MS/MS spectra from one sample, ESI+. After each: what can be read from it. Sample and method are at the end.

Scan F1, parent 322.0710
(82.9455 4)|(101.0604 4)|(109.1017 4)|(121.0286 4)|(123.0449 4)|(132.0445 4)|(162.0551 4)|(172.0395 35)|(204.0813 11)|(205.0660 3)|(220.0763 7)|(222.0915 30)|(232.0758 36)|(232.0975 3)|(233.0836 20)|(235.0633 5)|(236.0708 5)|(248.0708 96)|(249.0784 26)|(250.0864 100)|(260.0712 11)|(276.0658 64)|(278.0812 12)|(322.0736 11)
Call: Ion C18H12NO5+, likely [M+H]+ of C18H11NO5; structure open. Elutes at 435 s.
Annotated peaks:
  322.0736 C18H12NO5+ (precursor)
  278.0812 C17H12NO3+ (CO2 lost)
  276.0658 C17H10NO3+ (CH2O2 lost)
  260.0712 C17H10NO2+ (CH2O3 lost)
  250.0864 C16H12NO2+ (C2O3 lost)
  249.0784 C16H11NO2+•
  248.0708 C16H10NO2+ (C2H2O3 lost)
  236.0708 C15H10NO2+ (C3H2O3 lost)
  233.0836 C16H11NO+•
  232.0758 C16H10NO+ (C2H2O4 lost)
  222.0915 C15H12NO+ (C3O4 lost)
  220.0763 C15H10NO+
  204.0813 C15H10N+
  172.0395 C10H6NO2+
  132.0445 C8H6NO+
  121.0286 C7H5O2+

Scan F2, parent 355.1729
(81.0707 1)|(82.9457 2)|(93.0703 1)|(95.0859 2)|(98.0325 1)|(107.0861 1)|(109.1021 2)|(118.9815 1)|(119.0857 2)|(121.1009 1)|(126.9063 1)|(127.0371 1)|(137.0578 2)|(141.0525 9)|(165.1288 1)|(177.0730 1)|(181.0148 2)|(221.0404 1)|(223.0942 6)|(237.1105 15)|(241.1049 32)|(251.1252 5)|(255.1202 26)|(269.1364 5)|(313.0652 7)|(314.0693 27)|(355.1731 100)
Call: Ion C16H28NaO7+, likely [M+Na]+ of C16H28O7; structure open. Elutes at 453 s.
Annotated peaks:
  355.1731 C16H28NaO7+ (precursor)
  269.1364 C12H22NaO5+ (C4H6O2 lost)
  255.1202 C11H20NaO5+
  251.1252 C12H20NaO4+
  241.1049 C10H18NaO5+
  237.1105 C11H18NaO4+
  223.0942 C10H16NaO4+
  165.1288 C11H17O+
  141.0525 C5H10NaO3+
  137.0578 C6H10NaO2+
  119.0857 C9H11+
  109.1021 C8H13+
  95.0859 C7H11+
  81.0707 C6H9+

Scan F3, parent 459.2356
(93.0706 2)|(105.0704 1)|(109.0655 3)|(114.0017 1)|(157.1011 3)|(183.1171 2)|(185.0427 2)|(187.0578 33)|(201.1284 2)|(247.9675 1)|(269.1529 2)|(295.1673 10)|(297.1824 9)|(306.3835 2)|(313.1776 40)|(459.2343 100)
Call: Ion C24H36NaO7+, likely [M+Na]+ of C24H36O7; structure open. Elutes at 447 s.
Annotated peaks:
  459.2343 C24H36NaO7+ (precursor)
  313.1776 C18H26NaO3+
  297.1824 C18H26NaO2+
  295.1673 C18H24NaO2+
  201.1284 C14H17O+
  187.0578 C6H12NaO5+
  185.0427 C6H10NaO5+
  157.1011 C12H13+
  109.0655 C7H9O+
  93.0706 C7H9+

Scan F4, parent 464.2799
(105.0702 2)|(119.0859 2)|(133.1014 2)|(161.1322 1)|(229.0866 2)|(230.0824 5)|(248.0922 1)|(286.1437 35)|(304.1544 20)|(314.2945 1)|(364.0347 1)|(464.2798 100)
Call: The ion is C29H38NO4+. Elutes at 435 s.
Annotated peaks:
  464.2798 C29H38NO4+ (precursor)
  304.1544 C17H22NO4+
  286.1437 C17H20NO3+
  230.0824 C13H12NO3+
  229.0866 C14H13O3+
  133.1014 C10H13+
  119.0859 C9H11+
  105.0702 C8H9+

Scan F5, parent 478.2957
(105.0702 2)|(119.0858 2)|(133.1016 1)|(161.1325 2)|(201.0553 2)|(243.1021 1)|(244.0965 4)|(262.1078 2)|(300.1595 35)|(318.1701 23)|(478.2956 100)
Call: The ion is C30H40NO4+. Elutes at 473 s.
Annotated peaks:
  478.2956 C30H40NO4+ (precursor)
  318.1701 C18H24NO4+
  300.1595 C18H22NO3+
  262.1078 C14H16NO4+
  244.0965 C14H14NO3+
  243.1021 C15H15O3+
  201.0553 C12H9O3+
  161.1325 C12H17+
  119.0858 C9H11+
  105.0702 C8H9+

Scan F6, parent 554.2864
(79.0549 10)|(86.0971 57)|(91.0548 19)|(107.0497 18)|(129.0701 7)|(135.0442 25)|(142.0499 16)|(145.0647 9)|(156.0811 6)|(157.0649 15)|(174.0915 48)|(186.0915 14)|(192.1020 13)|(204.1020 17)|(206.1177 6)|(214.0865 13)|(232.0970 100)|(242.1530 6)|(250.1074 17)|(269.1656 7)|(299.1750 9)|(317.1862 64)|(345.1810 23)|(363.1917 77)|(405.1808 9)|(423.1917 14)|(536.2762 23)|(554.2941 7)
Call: Ion C30H40N3O7+, likely [M+H]+ of C30H39N3O7; structure open. Likely class: Carboxylic acids and derivatives. Elutes at 445 s.
Annotated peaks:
  536.2762 C30H38N3O6+ (H2O lost)
  423.1917 C24H27N2O5+
  405.1808 C24H25N2O4+
  363.1917 C19H27N2O5+
  345.1810 C19H25N2O4+
  317.1862 C18H25N2O3+
  269.1656 C17H21N2O+
  250.1074 C13H16NO4+
  232.0970 C13H14NO3+
  214.0865 C13H12NO2+
  206.1177 C12H16NO2+
  204.1020 C12H14NO2+
  192.1020 C11H14NO2+
  186.0915 C12H12NO+
  174.0915 C11H12NO+
  157.0649 C11H9O+
  156.0811 C11H10N+
  145.0647 C10H9O+
  142.0499 C6H8NO3+
  135.0442 C8H7O2+
  129.0701 C10H9+
  107.0497 C7H7O+
  91.0548 C7H7+
  86.0971 C5H12N+
  79.0549 C6H7+

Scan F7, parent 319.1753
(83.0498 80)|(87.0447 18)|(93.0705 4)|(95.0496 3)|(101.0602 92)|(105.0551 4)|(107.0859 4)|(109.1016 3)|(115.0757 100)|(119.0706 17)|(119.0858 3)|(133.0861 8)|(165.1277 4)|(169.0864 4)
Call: Ion C15H27O7+, likely [M+H]+ of C15H26O7; structure open. Elutes at 473 s.
Annotated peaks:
  169.0864 C9H13O3+
  133.0861 C6H13O3+
  119.0706 C5H11O3+
  115.0757 C6H11O2+
  101.0602 C5H9O2+
  87.0447 C4H7O2+
  83.0498 C5H7O+

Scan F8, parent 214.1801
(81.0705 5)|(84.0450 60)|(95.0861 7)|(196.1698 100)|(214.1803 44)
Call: Ion C12H24NO2+, likely [M+H]+ of C12H23NO2; structure open. Elutes at 466 s.
Annotated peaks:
  214.1803 C12H24NO2+ (precursor)
  196.1698 C12H22NO+ (H2O lost)
  95.0861 C7H11+
  84.0450 C4H6NO+
  81.0705 C6H9+

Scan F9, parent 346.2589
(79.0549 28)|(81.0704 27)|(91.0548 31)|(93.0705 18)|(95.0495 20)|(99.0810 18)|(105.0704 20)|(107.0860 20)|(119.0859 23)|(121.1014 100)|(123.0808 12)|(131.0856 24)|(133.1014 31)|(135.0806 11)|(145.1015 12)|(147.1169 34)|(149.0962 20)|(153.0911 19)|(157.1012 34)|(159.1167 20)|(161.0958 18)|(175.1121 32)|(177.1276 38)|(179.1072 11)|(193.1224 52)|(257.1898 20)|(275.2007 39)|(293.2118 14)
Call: Ion C18H36NO5+, likely [M+NH4]+ of C18H32O5; structure open. Likely class: Fatty Acyls. Elutes at 435 s.
Annotated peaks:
  293.2118 C18H29O3+ (2 H2O + NH3 lost)
  275.2007 C18H27O2+ (H9NO3 lost)
  257.1898 C18H25O+ (H11NO4 lost)
  179.1072 C11H15O2+
  177.1276 C12H17O+
  175.1121 C12H15O+
  161.0958 C11H13O+
  159.1167 C12H15+
  157.1012 C12H13+
  153.0911 C9H13O2+
  149.0962 C10H13O+
  147.1169 C11H15+
  145.1015 C11H13+
  135.0806 C9H11O+
  133.1014 C10H13+
  131.0856 C10H11+
  123.0808 C8H11O+
  121.1014 C9H13+
  119.0859 C9H11+
  107.0860 C8H11+
  105.0704 C8H9+
  99.0810 C6H11O+
  95.0495 C6H7O+
  93.0705 C7H9+
  91.0548 C7H7+
  81.0704 C6H9+
  79.0549 C6H7+

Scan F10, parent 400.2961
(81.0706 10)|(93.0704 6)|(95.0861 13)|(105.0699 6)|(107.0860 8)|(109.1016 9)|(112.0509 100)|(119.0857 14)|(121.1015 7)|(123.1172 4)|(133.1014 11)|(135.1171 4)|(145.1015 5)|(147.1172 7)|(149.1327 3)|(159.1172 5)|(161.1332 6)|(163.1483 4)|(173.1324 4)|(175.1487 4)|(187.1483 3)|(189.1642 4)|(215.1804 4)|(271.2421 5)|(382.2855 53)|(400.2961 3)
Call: Ion C24H38N3O2+, likely [M+H]+ of C24H37N3O2; structure open. Likely class: Steroids and steroid derivatives. Elutes at 474 s.
Structure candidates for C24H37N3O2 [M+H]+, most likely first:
  CC1(O)CCC2(C)C(CCC3C2CCC2(C)C(C(=O)Cn4nccn4)CCC32)C1: 15%
  CC(C(=O)C1CCC2C3CCC4CC(C)(O)CCC4C3CCC12C)n1nccn1: 14%
  CC1(O)CCC2(C)C(CCC3C2CCC2(C)C(C(=O)Cn4ccnn4)CCC32)C1: 5%
  not listed: 66%
Annotated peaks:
  400.2961 C24H38N3O2+ (precursor)
  382.2855 C24H36N3O+ (H2O lost)
  271.2421 C20H31+
  215.1804 C16H23+
  189.1642 C14H21+
  161.1332 C12H17+
  159.1172 C12H15+
  147.1172 C11H15+
  145.1015 C11H13+
  133.1014 C10H13+
  123.1172 C9H15+
  121.1015 C9H13+
  119.0857 C9H11+
  112.0509 C4H6N3O+
  109.1016 C8H13+
  107.0860 C8H11+
  105.0699 C8H9+
  95.0861 C7H11+
  93.0704 C7H9+
  81.0706 C6H9+

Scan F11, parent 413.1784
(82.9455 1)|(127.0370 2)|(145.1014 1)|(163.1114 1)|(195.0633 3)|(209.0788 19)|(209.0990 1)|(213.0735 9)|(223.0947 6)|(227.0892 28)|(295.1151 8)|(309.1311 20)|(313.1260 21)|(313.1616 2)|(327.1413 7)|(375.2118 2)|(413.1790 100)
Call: Ion C18H30NaO9+, likely [M+Na]+ of C18H30O9; structure open. Elutes at 449 s.
Annotated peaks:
  413.1790 C18H30NaO9+ (precursor)
  327.1413 C14H24NaO7+ (C4H6O2 lost)
  313.1260 C13H22NaO7+
  309.1311 C14H22NaO6+
  295.1151 C13H20NaO6+
  227.0892 C9H16NaO5+
  223.0947 C10H16NaO4+
  213.0735 C8H14NaO5+
  209.0788 C9H14NaO4+
  195.0633 C8H12NaO4+
  127.0370 C4H8NaO3+

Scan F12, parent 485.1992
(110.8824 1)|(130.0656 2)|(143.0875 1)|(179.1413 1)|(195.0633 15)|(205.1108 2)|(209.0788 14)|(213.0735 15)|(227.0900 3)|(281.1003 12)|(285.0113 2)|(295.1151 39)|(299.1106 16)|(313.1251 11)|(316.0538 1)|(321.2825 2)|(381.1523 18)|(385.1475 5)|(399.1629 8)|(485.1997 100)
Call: Ion C21H34NaO11+, likely [M+Na]+ of C21H34O11; structure open. Likely class: Carboxylic acids and derivatives. Elutes at 465 s.
Structure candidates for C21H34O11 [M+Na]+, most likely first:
  COC(=O)CC(C)OC(=O)CC(C)OC(=O)CC(C)OC(=O)CC(C)OC(=O)CC(C)O (in silico): 23%
  not listed: 77%
Annotated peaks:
  485.1997 C21H34NaO11+ (precursor)
  399.1629 C17H28NaO9+ (C4H6O2 lost)
  385.1475 C16H26NaO9+
  381.1523 C17H26NaO8+
  299.1106 C12H20NaO7+
  295.1151 C13H20NaO6+
  281.1003 C12H18NaO6+
  227.0900 C9H16NaO5+
  213.0735 C8H14NaO5+
  209.0788 C9H14NaO4+
  195.0633 C8H12NaO4+

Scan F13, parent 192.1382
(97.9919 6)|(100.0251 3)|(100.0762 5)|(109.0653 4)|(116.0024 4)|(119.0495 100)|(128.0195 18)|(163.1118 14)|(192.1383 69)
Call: The ion is C12H18NO+. Likely class: Benzene and substituted derivatives. Elutes at 469 s.
Annotated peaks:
  192.1383 C12H18NO+ (precursor)
  163.1118 C11H15O+ (CH3N lost)
  119.0495 C8H7O+ (C4H11N lost)
  100.0762 C5H10NO+ (C7H8 lost)

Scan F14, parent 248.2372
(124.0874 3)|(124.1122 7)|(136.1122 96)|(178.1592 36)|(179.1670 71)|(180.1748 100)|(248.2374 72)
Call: Tentative composition C17H30N+. Elutes at 462 s.
Annotated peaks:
  248.2374 C17H30N+ (precursor)
  180.1748 C12H22N+ (C5H8 lost)
  178.1592 C12H20N+ (C5H10 lost)
  136.1122 C9H14N+
  124.1122 C8H14N+

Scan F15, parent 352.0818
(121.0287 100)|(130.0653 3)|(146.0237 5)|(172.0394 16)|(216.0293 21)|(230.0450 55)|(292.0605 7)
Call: The ion is C19H14NO6+. Elutes at 444 s.
Annotated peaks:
  292.0605 C17H10NO4+ (C2H4O2 lost)
  230.0450 C12H8NO4+
  216.0293 C11H6NO4+
  172.0394 C10H6NO2+
  121.0287 C7H5O2+

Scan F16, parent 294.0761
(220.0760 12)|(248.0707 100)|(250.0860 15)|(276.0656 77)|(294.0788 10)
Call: Ion C17H12NO4+, likely [M+H]+ of C17H11NO4; structure open. Elutes at 436 s.
Structure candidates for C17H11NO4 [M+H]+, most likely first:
  2-[(3,4-dioxonaphthalen-1-yl)amino]benzoic acid, O=C1C=C(Nc2ccccc2C(=O)O)c2ccccc2C1=O: 6%
  3-phenylquinoline-2,4-dicarboxylic acid, O=C(O)c1nc2ccccc2c(C(=O)O)c1-c1ccccc1: 4%
  1-hydroxy-4-oxo-3-phenyliminonaphthalene-2-carboxylic acid, O=C(O)C1=C(O)c2ccccc2C(=O)C1=Nc1ccccc1: 4%
  2-[(1,4-dioxonaphthalen-2-yl)amino]benzoic acid, O=C(O)c1ccccc1NC1=CC(=O)c2ccccc2C1=O: 3%
  not listed: 83%
Annotated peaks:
  294.0788 C17H12NO4+ (precursor)
  276.0656 C17H10NO3+ (H2O lost)
  250.0860 C16H12NO2+ (CO2 lost)
  248.0707 C16H10NO2+ (CH2O2 lost)
  220.0760 C15H10NO+ (C2H2O3 lost)

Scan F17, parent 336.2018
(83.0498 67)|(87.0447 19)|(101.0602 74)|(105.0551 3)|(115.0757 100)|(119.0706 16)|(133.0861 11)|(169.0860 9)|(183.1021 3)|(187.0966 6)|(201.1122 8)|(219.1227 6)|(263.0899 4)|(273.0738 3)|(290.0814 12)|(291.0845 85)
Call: Ion C15H30NO7+, likely [M+NH4]+ of C15H26O7; structure open. Elutes at 472 s.
Annotated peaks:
  219.1227 C10H19O5+
  201.1122 C10H17O4+
  187.0966 C9H15O4+
  169.0860 C9H13O3+
  133.0861 C6H13O3+
  119.0706 C5H11O3+
  115.0757 C6H11O2+
  101.0602 C5H9O2+
  87.0447 C4H7O2+
  83.0498 C5H7O+

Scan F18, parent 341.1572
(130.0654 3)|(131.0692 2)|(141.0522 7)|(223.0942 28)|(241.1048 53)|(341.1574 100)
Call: Ion C15H26NaO7+, likely [M+Na]+ of C15H26O7; structure open. Elutes at 440 s.
Annotated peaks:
  341.1574 C15H26NaO7+ (precursor)
  241.1048 C10H18NaO5+
  223.0942 C10H16NaO4+
  141.0522 C5H10NaO3+

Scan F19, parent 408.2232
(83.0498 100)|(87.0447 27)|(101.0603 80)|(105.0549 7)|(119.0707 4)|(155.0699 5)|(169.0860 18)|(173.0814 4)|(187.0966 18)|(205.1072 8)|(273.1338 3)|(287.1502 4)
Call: Ion C18H34NO9+, likely [M+NH4]+ of C18H30O9; structure open. Likely class: Carboxylic acids and derivatives. Elutes at 449 s.
Annotated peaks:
  205.1072 C9H17O5+
  187.0966 C9H15O4+
  173.0814 C8H13O4+
  169.0860 C9H13O3+
  155.0699 C8H11O3+
  105.0549 C4H9O3+
  101.0603 C5H9O2+
  87.0447 C4H7O2+
  83.0498 C5H7O+

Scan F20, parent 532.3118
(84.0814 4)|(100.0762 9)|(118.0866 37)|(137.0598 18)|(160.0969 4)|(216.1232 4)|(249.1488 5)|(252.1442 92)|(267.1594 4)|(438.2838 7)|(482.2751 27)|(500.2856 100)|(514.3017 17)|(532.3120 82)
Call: Ion C26H46NO10+, likely [M+H]+ of C26H45NO10; structure open. Elutes at 431 s.
Annotated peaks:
  532.3120 C26H46NO10+ (precursor)
  514.3017 C26H44NO9+ (H2O lost)
  500.2856 C25H42NO9+ (CH4O lost)
  482.2751 C25H40NO8+ (CH6O2 lost)
  252.1442 C10H22NO6+
  249.1488 C15H21O3+
  216.1232 C10H18NO4+
  137.0598 C8H9O2+
  118.0866 C5H12NO2+
  100.0762 C5H10NO+

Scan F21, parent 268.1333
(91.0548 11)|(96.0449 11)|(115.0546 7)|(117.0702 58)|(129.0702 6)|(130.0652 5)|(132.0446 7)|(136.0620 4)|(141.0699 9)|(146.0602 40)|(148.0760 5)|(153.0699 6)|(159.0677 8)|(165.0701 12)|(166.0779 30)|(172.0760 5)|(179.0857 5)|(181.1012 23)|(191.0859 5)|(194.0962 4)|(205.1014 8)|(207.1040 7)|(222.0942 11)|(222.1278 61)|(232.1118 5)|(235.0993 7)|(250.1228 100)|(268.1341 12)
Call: Ion C17H18NO2+, likely [M+H]+ of C17H17NO2; structure open. Elutes at 476 s.
Annotated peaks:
  268.1341 C17H18NO2+ (precursor)
  250.1228 C17H16NO+ (H2O lost)
  232.1118 C17H14N+ (2 H2O lost)
  222.1278 C16H16N+ (CH2O2 lost)
  205.1014 C16H13+ (CH5NO2 lost)
  191.0859 C15H11+ (C2H7NO2 lost)
  181.1012 C14H13+ (C3H5NO2 lost)
  179.0857 C14H11+ (C3H7NO2 lost)
  172.0760 C11H10NO+ (C6H8O lost)
  166.0779 C13H10+•
  165.0701 C13H9+
  153.0699 C12H9+
  148.0760 C9H10NO+
  146.0602 C9H8NO+
  141.0699 C11H9+
  132.0446 C8H6NO+
  130.0652 C9H8N+
  129.0702 C10H9+
  117.0702 C9H9+
  115.0546 C9H7+
  96.0449 C5H6NO+
  91.0548 C7H7+

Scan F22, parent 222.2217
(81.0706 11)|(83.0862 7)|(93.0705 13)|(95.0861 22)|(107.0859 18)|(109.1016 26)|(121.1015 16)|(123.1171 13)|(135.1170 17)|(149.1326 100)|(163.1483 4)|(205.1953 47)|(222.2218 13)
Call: The ion is C15H28N+. Elutes at 428 s.
Annotated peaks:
  222.2218 C15H28N+ (precursor)
  205.1953 C15H25+ (NH3 lost)
  149.1326 C11H17+ (C4H11N lost)
  135.1170 C10H15+ (C5H13N lost)
  123.1171 C9H15+ (C6H13N lost)
  121.1015 C9H13+
  109.1016 C8H13+
  107.0859 C8H11+
  95.0861 C7H11+
  93.0705 C7H9+
  83.0862 C6H11+
  81.0706 C6H9+

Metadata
Source given for the study: environmental samples
Mass spectrometer: Q Exactive
Preparation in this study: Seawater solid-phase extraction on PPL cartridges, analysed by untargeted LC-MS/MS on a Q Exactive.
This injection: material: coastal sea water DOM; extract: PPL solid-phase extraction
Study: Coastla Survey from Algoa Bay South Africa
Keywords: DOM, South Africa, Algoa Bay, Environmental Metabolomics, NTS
